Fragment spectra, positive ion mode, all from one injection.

Spectrum(Spectrum="F1", Precursor=261.1234, ChargeState="1+", peakList={136.0752: (100, "C8H10NO+"), 107.0483: (83, "C7H7O+"), 154.0737: 50, 113.0705: (21, "C5H9N2O+"), 261.1249: (19, "C14H17N2O3+ (precursor)"), 98.0599: (19, "C5H8NO+"), 155.0807: (18, "C7H11N2O2+"), 188.1058: (12, "C12H14NO+"), 119.0504: 12, 137.0797: 10, 147.0429: (10, "C9H7O2+"), 108.0512: 7, 233.1257: 7, 114.0556: (4, "C5H8NO2+")})
Interpretation: C14H16N2O3, [M+H]+: cyclo(tyrosyl-prolyl) or an isomer (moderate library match). O=C1NC(Cc2ccc(O)cc2)C(=O)N2CCCC12. tR 90 s.

Spectrum(Spectrum="F2", Precursor=199.0865, ChargeState="1+", peakList={181.0759: (100, "C12H9N2+"), 154.0645: (36, "C11H8N+"), 182.0790: 20, 155.0643: 11})
Interpretation: C12H11N2O+; most likely C12H10N2O as [M+H]+. No structure assigned. Estimated probability 0.98. tR 152 s.
Candidates for C12H10N2O [M+H]+, with the chance of each: OCc1nccc2c1[nH]c1ccccc12 0.19; 9H-pyrido[3,4-b]indol-3-ylmethanol, OCc1cc2c(cn1)[nH]c1ccccc12 0.12; not listed 0.69

Spectrum(Spectrum="F3", Precursor=287.1383, ChargeState="1+", peakList={269.1284: (100, "C16H17N2O2+"), 209.1067: (45, "C14H13N2+"), 208.0993: 43, 251.1177: (32, "C16H15N2O+"), 182.0824: 22, 270.1295: 22, 206.0836: 19, 233.1078: (19, "C16H13N2+"), 193.0751: (17, "C13H9N2+"), 287.1390: (15, "C16H19N2O3+ (precursor)"), 195.0927: (14, "C13H11N2+"), 207.0886: 12, 221.1053: (12, "C15H13N2+"), 220.0967: (7, "C12H14NO3+"), 210.1056: 5, 252.1195: 5, 225.1033: (4, "C14H13N2O+"), 181.0742: (4, "C12H9N2+")})
Interpretation: C16H19N2O3+; most likely C16H18N2O3 as [M+H]+. No structure assigned. Likely class: Harmala alkaloids. Estimated probability 0.99. tR 156 s.
Candidates for C16H18N2O3 [M+H]+, with the chance of each: 5-(9H-pyrido[3,4-b]indol-1-yl)pentane-1,2,5-triol, OCC(O)CCC(O)c1nccc2c1[nH]c1ccccc12 (in silico) 0.07; CC(C(O)CO)C(O)c1nccc2c1[nH]c1ccccc12 (in silico) 0.05; OCC(O)C(O)CCc1nccc2c1[nH]c1ccccc12 (in silico) 0.03; not listed 0.85

Spectrum(Spectrum="F4", Precursor=249.0869, ChargeState="1+", peakList={203.0825: (100, "C11H11N2O2+"), 199.0499: (30, "C11H7N2O2+"), 160.0639: 27, 204.0841: 24, 217.0619: (23, "C11H9N2O3+"), 188.0577: 21, 162.0542: (20, "C9H8NO2+"), 195.0336: 17, 189.0670: (17, "C10H9N2O2+"), 187.0491: (10, "C10H7N2O2+"), 177.0219: 9, 171.0574: 7, 130.0258: 6, 120.0491: 6, 134.0751: 6, 116.0417: 5, 123.0899: 5, 200.0551: 5, 125.0922: 5, 144.0471: 4, 145.0441: 4, 208.9888: 4, 213.0420: 4, 182.0585: 4, 232.0715: 4, 190.0678: 4, 229.0402: 4})
Interpretation: C12H13N2O4+; most likely C12H12N2O4 as [M+H]+. No structure assigned. Estimated probability 0.82. tR 157 s.

Spectrum(Spectrum="F5", Precursor=247.1077, ChargeState="1+", peakList={201.1009: (100, "C12H13N2O+"), 229.0980: (25, "C13H13N2O2+"), 173.0701: (15, "C10H9N2O+"), 202.1074: 12, 160.0606: 10, 184.0743: (8, "C12H10NO+"), 230.1003: 8, 186.0779: 7, 212.0890: 5, 211.0889: 5, 187.0907: 5, 105.0725: 4})
Interpretation: C13H15N2O3+; most likely C13H14N2O3 as [M+H]+. No structure assigned. Estimated probability 0.95. tR 171 s.

Spectrum(Spectrum="F6", Precursor=227.1750, ChargeState="1+", peakList={154.1587: (100, "C10H20N+"), 182.1541: (51, "C11H20NO+"), 114.0900: (46, "C6H12NO+"), 199.1788: (21, "C11H23N2O+"), 227.1747: (18, "C12H23N2O2+ (precursor)"), 98.0958: (13, "C6H12N+"), 155.1624: 13, 126.0864: 7, 125.1033: 6, 170.0937: 6, 140.1076: (6, "C8H14NO+"), 113.0328: 6, 152.1280: 6, 139.1129: 5, 208.1384: 5, 140.0452: 5, 121.0926: 4, 96.0900: 4})
Interpretation: C12H23N2O2+; most likely C12H22N2O2 as [M+H]+. No structure assigned. Likely class: Carboxylic acids and derivatives. Estimated probability 0.94. tR 214 s.
Candidates for C12H22N2O2 [M+H]+, with the chance of each: Cyclo(L-leucyl-leucyl), CC(C)CC1NC(=O)C(CC(C)C)NC1=O 0.49; Cyclo-(Leu-Ile), CCC(C)C1N=C(O)C(CC(C)C)N=C1O 0.06; cyclo(L-isoleucyl-isoleucyl), CCC(C)C1NC(=O)C(C(C)CC)NC1=O 0.05; not listed 0.40

Spectrum(Spectrum="F7", Precursor=383.1609, ChargeState="1+", peakList={383.1609: (100, "C16H28N2NaO5S+ (precursor)"), 301.1180: (27, "C11H22N2NaO4S+"), 253.0973: (23, "C10H18N2NaO2S+"), 365.1534: 5, 254.0980: 5, 309.0898: (5, "C12H18N2NaO4S+"), 302.1200: 3, 281.0962: (3, "C13H17N2O3S+"), 236.0731: 3, 366.1576: 3, 171.0556: 2, 263.0861: (2, "C13H15N2O2S+"), 267.1355: 2, 311.0817: 2, 235.0808: 1, 217.1075: (1, "C10H17O5+"), 341.2402: 1, 202.1100: 1, 124.0724: (1, "C5H11NNaO+")})
Interpretation: C16H28N2NaO5S+; most likely C16H28N2O5S as [M+Na]+. No structure assigned. Likely class: Fatty Acyls. Estimated probability 0.93. tR 222 s.
Candidates for C16H28N2O5S [M+Na]+, with the chance of each: CC(C)=CC(=O)SCCNC(=O)CCNC(=O)C(O)C(C)(C)CO 0.21; not listed 0.79

Spectrum(Spectrum="F8", Precursor=289.1544, ChargeState="1+", peakList={271.1440: (100, "C16H19N2O2+"), 243.1506: (89, "C15H19N2O+"), 173.0712: (19, "C10H9N2O+"), 161.0680: 18, 244.1521: 12, 160.0646: 10, 272.1454: 9, 144.0434: (8, "C9H6NO+"), 162.0597: 6, 201.1000: 5, 187.0872: (5, "C11H11N2O+"), 184.0625: 4})
Interpretation: C16H21N2O3+; most likely C16H20N2O3 as [M+H]+. No structure assigned. Likely class: Diazanaphthalenes. Estimated probability 0.93. tR 224 s.
Candidates for C16H20N2O3 [M+H]+, with the chance of each: O=C(O)CCCCCCCc1nc(=O)c2ccccc2[nH]1 (in silico) 0.14; not listed 0.86

Spectrum(Spectrum="F9", Precursor=262.0973, ChargeState="1+", peakList={262.0978: (100, "C16H12N3O+ (precursor)"), 145.0391: (23, "C8H5N2O+"), 143.0600: (10, "C9H7N2+"), 219.0925: (6, "C15H11N2+"), 144.0436: (5, "C9H6NO+"), 120.0426: 4, 245.0767: 3, 244.0894: 3, 118.0656: (2, "C8H8N+"), 146.0389: 2, 117.0458: (1, "C7H5N2+"), 163.0455: 1})
Interpretation: C16H12N3O+; most likely C16H11N3O as [M+H]+. No structure assigned. Likely class: Diazanaphthalenes. Estimated probability 0.98. tR 255 s.
Candidates for C16H11N3O [M+H]+, with the chance of each: 2-(1H-indol-3-yl)quinazolin-4-(3H)-one, O=c1[nH]c(-c2c[nH]c3ccccc23)nc2ccccc12 0.18; 2-(1H-indol-2-yl)-4aH-quinazolin-4-one, O=C1N=C(c2cc3ccccc3[nH]2)N=C2C=CC=CC12 0.14; not listed 0.68

Spectrum(Spectrum="F10", Precursor=311.1542, ChargeState="1+", peakList={311.1544: (100, "C22H19N2+ (precursor)"), 193.0881: 23, 208.1117: (13, "C15H14N+"), 118.0650: (6, "C8H8N+"), 194.0920: 6, 270.1276: (3, "C20H16N+"), 167.0857: (2, "C13H11+"), 104.0502: (2, "C7H6N+"), 295.1218: (2, "C21H15N2+"), 131.0696: 2, 130.0656: (2, "C9H8N+"), 178.0795: 1, 209.1147: 1, 206.1031: 1, 195.0921: 1, 219.0997: 1, 269.1138: 1, 165.0661: 1})
Interpretation: C22H19N2+; most likely C22H18N2 as [M+H]+. No structure assigned. Estimated probability 0.95. tR 399 s.

Spectrum(Spectrum="F11", Precursor=124.0862, ChargeState="1+", peakList={124.0863: (100, "C6H10N3+ (precursor)"), 107.0606: (26, "C6H7N2+"), 122.0954: 7, 108.0642: 5, 121.0837: 5, 109.0736: 3})
Interpretation: Composition C6H10N3+; not identified further. May be an in-source fragment. Estimated probability 0.99. tR 735 s.

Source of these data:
Source: Actinomycetes
Data set: T ISH SEVEN STRAIN MODELLING
Accession: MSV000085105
